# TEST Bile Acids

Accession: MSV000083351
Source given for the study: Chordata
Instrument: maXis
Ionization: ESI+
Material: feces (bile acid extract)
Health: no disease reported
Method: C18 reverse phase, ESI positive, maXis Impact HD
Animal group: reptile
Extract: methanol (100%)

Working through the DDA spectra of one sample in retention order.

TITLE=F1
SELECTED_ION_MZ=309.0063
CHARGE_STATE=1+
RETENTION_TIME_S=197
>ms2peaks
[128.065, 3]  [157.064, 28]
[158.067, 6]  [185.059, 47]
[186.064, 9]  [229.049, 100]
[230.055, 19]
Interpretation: Likely formula C13H8O7S ([M+H]+, ion C13H9O7S+). Likely class: Coumarins and derivatives.
Possible structures for C13H8O7S [M+H]+ (probability): Urolithin a 3-sulfate, O=c1oc2cc(OS(=O)(=O)O)ccc2c2ccc(O)cc12 0.28; (3-hydroxy-6-oxobenzo[c]chromen-8-yl) hydrogen sulfate, O=c1oc2cc(O)ccc2c2ccc(OS(=O)(=O)O)cc12 (in silico) 0.07; not listed 0.65
Peaks: 157.064 C11H9O+; 185.059 C12H9O2+; 229.049 C13H9O4+ (loss of SO3)

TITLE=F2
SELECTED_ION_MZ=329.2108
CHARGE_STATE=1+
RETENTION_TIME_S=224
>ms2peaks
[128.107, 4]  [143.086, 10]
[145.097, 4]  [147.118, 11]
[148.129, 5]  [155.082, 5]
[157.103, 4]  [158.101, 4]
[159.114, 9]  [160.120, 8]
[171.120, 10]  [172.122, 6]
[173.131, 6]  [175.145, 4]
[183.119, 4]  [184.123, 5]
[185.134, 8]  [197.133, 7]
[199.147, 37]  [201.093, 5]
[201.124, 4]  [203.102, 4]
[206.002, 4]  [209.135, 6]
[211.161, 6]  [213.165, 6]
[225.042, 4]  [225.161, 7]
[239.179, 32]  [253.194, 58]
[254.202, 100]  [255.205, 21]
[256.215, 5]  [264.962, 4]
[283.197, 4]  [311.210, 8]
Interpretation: Ion formula C21H29O3+; adduct and structure open.
Peaks: 143.086 C11H11+; 199.147 C15H19+; 239.179 C18H23+ (loss of C3H6O3); 253.194 C19H25+ (loss of C2H4O3); 254.202 C19H26+•

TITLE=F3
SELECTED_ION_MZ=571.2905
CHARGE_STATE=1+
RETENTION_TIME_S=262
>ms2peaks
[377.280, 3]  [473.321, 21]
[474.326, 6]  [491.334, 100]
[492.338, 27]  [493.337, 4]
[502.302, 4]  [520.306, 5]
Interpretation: Likely formula C27H48O9S ([M+Na]+, ion C27H48NaO9S+). Likely class: Steroids and steroid derivatives.
Possible structures for C27H48O9S [M+Na]+ (probability): 5beta-scymnol sulfate, CC(CCC(O)C(CO)COS(=O)(=O)O)C1CCC2C3C(O)CC4CC(O)CCC4(C)C3CC(O)C12C 0.30; not listed 0.70
Peaks: 491.334 C27H48NaO6+ (loss of SO3)

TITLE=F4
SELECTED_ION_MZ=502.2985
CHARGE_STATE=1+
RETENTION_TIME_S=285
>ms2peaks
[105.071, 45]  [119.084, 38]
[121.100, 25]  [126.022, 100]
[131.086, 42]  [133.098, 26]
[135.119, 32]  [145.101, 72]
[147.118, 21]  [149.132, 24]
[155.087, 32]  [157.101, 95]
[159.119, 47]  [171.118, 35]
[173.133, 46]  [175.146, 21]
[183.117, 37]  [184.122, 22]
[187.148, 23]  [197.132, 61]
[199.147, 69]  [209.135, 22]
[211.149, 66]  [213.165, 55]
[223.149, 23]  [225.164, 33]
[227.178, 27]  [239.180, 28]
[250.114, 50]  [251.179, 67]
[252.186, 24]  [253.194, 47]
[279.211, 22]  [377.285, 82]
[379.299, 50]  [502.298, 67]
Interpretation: Ion formula C29H44NO4S+; adduct and structure open. May be an in-source fragment.
Peaks: 121.100 C9H13+; 126.022 C2H8NO3S+; 131.086 C10H11+; 145.101 C11H13+; 149.132 C11H17+; 157.101 C12H13+; 171.118 C13H15+; 173.133 C13H17+; 183.117 C14H15+; 187.148 C14H19+; 197.132 C15H17+; 199.147 C15H19+; 209.135 C13H21S+; 225.164 C17H21+; 227.178 C17H23+; 239.180 C18H23+; 251.179 C19H23+; 252.186 C19H24+•; 253.194 C19H25+; 279.211 C21H27+; 379.299 C27H39O+; 502.298 C29H44NO4S+ (precursor)

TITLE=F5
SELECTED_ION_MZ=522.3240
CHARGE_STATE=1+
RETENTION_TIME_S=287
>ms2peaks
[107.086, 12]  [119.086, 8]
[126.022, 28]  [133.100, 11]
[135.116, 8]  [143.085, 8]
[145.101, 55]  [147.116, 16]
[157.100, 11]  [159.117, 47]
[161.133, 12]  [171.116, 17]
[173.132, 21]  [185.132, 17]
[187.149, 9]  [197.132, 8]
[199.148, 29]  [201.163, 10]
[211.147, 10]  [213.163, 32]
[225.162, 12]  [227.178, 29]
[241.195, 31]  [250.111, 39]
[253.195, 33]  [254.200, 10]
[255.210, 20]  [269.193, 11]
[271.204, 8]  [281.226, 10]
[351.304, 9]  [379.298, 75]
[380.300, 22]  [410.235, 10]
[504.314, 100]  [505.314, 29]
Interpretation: Level 3: related to the [M+H-2H2O]+ ion of Anhydroscymnol, CC(CCC1OCC1CO)C1CCC2C3C(O)CC4CC(O)CCC4(C)C3CC(O)C12C, with +C2H5NO2S (+107.0041 Da). 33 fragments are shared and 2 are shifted. Ion formula C29H48NO5S+. The scaffold is a hypothesis.
Peaks: 107.086 C8H11+; 119.086 C9H11+; 133.100 C10H13+; 135.116 C10H15+; 143.085 C11H11+; 145.101 C11H13+; 159.117 C12H15+; 161.133 C12H17+; 171.116 C13H15+; 173.132 C13H17+; 185.132 C14H17+; 187.149 C14H19+; 197.132 C15H17+; 199.148 C15H19+; 201.163 C15H21+; 213.163 C16H21+; 241.195 C18H25+; 253.195 C19H25+; 255.210 C19H27+; 281.226 C21H29+; 379.298 C27H39O+; 504.314 C29H46NO4S+ (loss of H2O)

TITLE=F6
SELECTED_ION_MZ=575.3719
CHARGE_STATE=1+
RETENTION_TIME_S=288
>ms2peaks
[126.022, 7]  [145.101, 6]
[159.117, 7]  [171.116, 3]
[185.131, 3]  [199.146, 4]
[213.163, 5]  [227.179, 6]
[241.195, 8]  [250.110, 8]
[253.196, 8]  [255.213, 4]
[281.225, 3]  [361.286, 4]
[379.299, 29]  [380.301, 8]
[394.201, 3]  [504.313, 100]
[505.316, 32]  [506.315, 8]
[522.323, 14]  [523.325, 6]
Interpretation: Likely formula C29H51NO7S ([M+NH4]+, ion C29H55N2O7S+). Likely class: Steroids and steroid derivatives.
Possible structures for C29H51NO7S [M+NH4]+ (probability): CC(CCCC(C)C1CCC2C3C(O)CC4CC(O)CCC4(C)C3CC(O)C12C)C(=O)NCCS(=O)(=O)O 0.47; not listed 0.53
Peaks: 126.022 C2H8NO3S+; 145.101 C11H13+; 159.117 C12H15+; 213.163 C16H21+; 227.179 C17H23+; 241.195 C18H25+; 253.196 C19H25+; 255.213 C16H31S+; 504.313 C29H46NO4S+ (loss of H9NO3); 522.323 C29H48NO5S+ (loss of 2 H2O + NH3)

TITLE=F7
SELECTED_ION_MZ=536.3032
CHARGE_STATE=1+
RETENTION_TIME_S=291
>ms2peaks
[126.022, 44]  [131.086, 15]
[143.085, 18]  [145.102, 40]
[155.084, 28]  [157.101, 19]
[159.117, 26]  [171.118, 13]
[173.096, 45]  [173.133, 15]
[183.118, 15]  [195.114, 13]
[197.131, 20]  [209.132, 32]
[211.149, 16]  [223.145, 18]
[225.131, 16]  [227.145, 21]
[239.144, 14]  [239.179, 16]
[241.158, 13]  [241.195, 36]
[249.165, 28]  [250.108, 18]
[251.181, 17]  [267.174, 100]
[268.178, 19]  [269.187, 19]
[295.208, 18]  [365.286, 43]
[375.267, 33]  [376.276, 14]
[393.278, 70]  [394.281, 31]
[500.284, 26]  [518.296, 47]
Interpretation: Ion formula C29H46NO6S+; adduct and structure open. Likely class: Steroids and steroid derivatives.
Peaks: 126.022 C2H8NO3S+; 131.086 C10H11+; 143.085 C11H11+; 145.102 C11H13+; 157.101 C12H13+; 159.117 C12H15+; 171.118 C13H15+; 173.096 C12H13O+; 173.133 C13H17+; 209.132 C16H17+; 211.149 C16H19+; 225.131 C13H21OS+; 239.179 C18H23+; 241.158 C17H21O+; 241.195 C18H25+; 250.108 C13H16NO4+; 267.174 C19H23O+; 295.208 C18H31OS+; 365.286 C23H41OS+; 375.267 C27H35O+; 376.276 C27H36O+•; 393.278 C27H37O2+; 500.284 C29H42NO4S+ (loss of 2 H2O)

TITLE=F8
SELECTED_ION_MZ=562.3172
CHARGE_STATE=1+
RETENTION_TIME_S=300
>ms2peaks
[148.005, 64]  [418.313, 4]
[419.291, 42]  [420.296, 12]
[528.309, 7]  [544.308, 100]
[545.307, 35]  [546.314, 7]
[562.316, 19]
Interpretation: Likely formula C29H49NO6S ([M+Na]+, ion C29H49NNaO6S+). Likely class: Steroids and steroid derivatives.
Peaks: 418.313 C26H44NOS+; 544.308 C29H47NNaO5S+ (loss of H2O); 562.316 C29H49NNaO6S+ (precursor)

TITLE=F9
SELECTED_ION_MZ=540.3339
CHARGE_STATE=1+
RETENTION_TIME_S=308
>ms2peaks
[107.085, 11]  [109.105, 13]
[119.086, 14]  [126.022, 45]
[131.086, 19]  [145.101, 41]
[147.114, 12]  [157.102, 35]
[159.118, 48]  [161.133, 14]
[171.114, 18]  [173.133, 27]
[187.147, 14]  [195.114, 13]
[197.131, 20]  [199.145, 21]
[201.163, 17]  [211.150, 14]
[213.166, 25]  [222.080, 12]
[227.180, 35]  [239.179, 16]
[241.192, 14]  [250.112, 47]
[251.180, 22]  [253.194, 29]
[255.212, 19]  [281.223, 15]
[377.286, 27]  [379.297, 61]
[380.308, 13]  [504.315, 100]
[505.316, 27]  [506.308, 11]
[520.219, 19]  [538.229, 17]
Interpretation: Ion formula C29H50NO6S+; adduct and structure open. Likely class: Steroids and steroid derivatives.
Possible structures for C29H51NO7S [M+H-H2O]+ (probability): CC(CCCC(C)C1CCC2C3C(O)CC4CC(O)CCC4(C)C3CC(O)C12C)C(=O)NCCS(=O)(=O)O 0.26; not listed 0.74
Peaks: 107.085 C8H11+; 119.086 C9H11+; 126.022 C2H8NO3S+; 131.086 C10H11+; 145.101 C11H13+; 159.118 C12H15+; 161.133 C12H17+; 173.133 C13H17+; 197.131 C15H17+; 201.163 C15H21+; 222.080 C8H16NO4S+; 227.180 C17H23+; 239.179 C18H23+; 251.180 C19H23+; 253.194 C19H25+; 377.286 C24H41OS+; 380.308 C27H40O+•; 504.315 C29H46NO4S+ (loss of 2 H2O)

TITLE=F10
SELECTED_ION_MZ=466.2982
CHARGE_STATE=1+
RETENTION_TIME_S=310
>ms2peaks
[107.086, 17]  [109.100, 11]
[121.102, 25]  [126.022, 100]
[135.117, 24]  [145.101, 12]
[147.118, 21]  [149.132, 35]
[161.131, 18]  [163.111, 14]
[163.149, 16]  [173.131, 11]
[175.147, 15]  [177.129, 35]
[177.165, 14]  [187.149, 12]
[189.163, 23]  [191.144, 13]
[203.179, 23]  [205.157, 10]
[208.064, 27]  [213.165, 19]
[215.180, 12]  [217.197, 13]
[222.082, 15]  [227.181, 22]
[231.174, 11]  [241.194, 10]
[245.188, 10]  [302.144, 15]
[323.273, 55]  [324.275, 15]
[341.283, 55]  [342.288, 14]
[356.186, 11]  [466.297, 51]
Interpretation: Ion formula C26H44NO4S+; adduct and structure open. Likely class: Steroids and steroid derivatives.
Peaks: 109.100 C8H13+; 121.102 C9H13+; 126.022 C2H8NO3S+; 135.117 C10H15+; 145.101 C11H13+; 149.132 C11H17+; 163.111 C11H15O+; 163.149 C12H19+; 189.163 C14H21+; 203.179 C15H23+; 208.064 C7H14NO4S+; 215.180 C16H23+; 217.197 C13H29S+; 231.174 C16H23O+; 241.194 C18H25+; 323.273 C24H35+; 341.283 C24H37O+; 466.297 C26H44NO4S+ (precursor)

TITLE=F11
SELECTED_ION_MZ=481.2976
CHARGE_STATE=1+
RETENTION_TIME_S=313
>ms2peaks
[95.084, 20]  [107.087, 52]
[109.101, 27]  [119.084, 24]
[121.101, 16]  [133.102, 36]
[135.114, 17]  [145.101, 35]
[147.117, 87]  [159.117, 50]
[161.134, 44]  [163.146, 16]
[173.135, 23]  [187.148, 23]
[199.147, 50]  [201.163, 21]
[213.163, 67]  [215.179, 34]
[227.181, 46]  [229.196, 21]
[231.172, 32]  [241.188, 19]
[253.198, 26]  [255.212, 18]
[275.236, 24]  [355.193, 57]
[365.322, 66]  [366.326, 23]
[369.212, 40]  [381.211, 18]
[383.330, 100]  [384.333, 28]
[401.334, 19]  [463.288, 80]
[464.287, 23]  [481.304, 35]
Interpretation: Likely formula C27H48O7S ([M+H-2H2O]+, ion C27H45O5S+). Likely class: Steroids and steroid derivatives.
Possible structures for C27H48O7S [M+H-2H2O]+ (probability): CC(CCCC(C)C1CCC2C3C(O)CC4CC(O)CCC4(C)C3CC(O)C12C)COS(=O)(=O)O (in silico) 0.10; not listed 0.90
Peaks: 109.101 C8H13+; 121.101 C9H13+; 145.101 C11H13+; 147.117 C11H15+; 159.117 C12H15+; 173.135 C10H21S+; 187.148 C14H19+; 199.147 C15H19+; 201.163 C15H21+; 213.163 C16H21+; 215.179 C16H23+; 229.196 C17H25+; 253.198 C16H29S+; 275.236 C19H31O+; 355.193 C19H31O4S+; 383.330 C27H43O+ (loss of H2O4S); 463.288 C27H43O4S+ (loss of H2O)

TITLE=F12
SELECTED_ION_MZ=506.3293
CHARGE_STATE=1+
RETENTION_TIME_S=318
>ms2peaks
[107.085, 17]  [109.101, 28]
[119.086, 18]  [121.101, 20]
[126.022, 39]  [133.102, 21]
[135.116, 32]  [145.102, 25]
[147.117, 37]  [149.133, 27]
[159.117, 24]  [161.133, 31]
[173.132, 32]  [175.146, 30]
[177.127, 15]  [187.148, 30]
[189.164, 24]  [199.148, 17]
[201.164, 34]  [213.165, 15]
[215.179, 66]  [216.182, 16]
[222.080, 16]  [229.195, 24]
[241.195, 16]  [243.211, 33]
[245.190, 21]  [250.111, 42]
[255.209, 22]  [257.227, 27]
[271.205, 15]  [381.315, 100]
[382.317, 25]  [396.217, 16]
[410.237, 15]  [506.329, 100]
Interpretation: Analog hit: Taurodeoxycholic acid | CC(CCC(=O)NCCS(=O)(=O)O)C1CCC2C3CCC4CC(O)CCC4(C)C3CC(O)C12C | [M+H-2H2O]+ | delta +42.0470 | +C3H6. (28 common, 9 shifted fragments) That gives C29H48NO4S+. The formula is firmer than the structure.
Peaks: 107.085 C8H11+; 109.101 C8H13+; 119.086 C9H11+; 121.101 C9H13+; 126.022 C2H8NO3S+; 133.102 C10H13+; 135.116 C10H15+; 145.102 C11H13+; 147.117 C11H15+; 159.117 C12H15+; 161.133 C12H17+; 173.132 C13H17+; 177.127 C12H17O+; 187.148 C14H19+; 189.164 C14H21+; 199.148 C15H19+; 201.164 C15H21+; 215.179 C16H23+; 222.080 C8H16NO4S+; 229.195 C17H25+; 241.195 C18H25+; 243.211 C18H27+; 245.190 C17H25O+; 250.111 C10H20NO4S+; 257.227 C19H29+; 271.205 C19H27O+; 381.315 C27H41O+; 506.329 C29H48NO4S+ (precursor)

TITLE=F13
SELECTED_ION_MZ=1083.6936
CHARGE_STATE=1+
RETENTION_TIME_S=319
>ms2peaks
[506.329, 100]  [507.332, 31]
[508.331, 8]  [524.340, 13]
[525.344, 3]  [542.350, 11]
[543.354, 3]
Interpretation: Ion formula C58H103N2O12S2+; adduct and structure open. Likely class: Steroids and steroid derivatives.
Possible structures for C29H51NO6S [2M+H]+ (probability): 3alpha,7alpha-dihydroxy-5beta-cholestan-26-oyl taurine, CC(CCCC(C)C1CCC2C3C(O)CC4CC(O)CCC4(C)C3CCC12C)C(=O)NCCS(=O)(=O)O 0.30; not listed 0.70
Peaks: 506.329 C29H48NO4S+

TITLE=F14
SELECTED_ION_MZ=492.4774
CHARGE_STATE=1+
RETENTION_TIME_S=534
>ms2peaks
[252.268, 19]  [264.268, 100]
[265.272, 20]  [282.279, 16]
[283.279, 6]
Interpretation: Cer 18:1;O2/14:0, C32H63NO3, [M+H-H2O]+; ceramide by its class-specific fragments. Double-bond positions are not determined.
Peaks: 252.268 C17H34N+; 264.268 C18H34N+; 282.279 C18H36NO+

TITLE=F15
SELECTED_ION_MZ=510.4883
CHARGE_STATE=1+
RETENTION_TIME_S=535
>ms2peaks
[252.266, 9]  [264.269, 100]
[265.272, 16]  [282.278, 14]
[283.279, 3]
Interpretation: Lipid: Cer 18:1;O2/14:0 (C32H63NO3, [M+H]+). Double-bond positions are not determined.
Peaks: 264.269 C18H34N+; 282.278 C18H36NO+
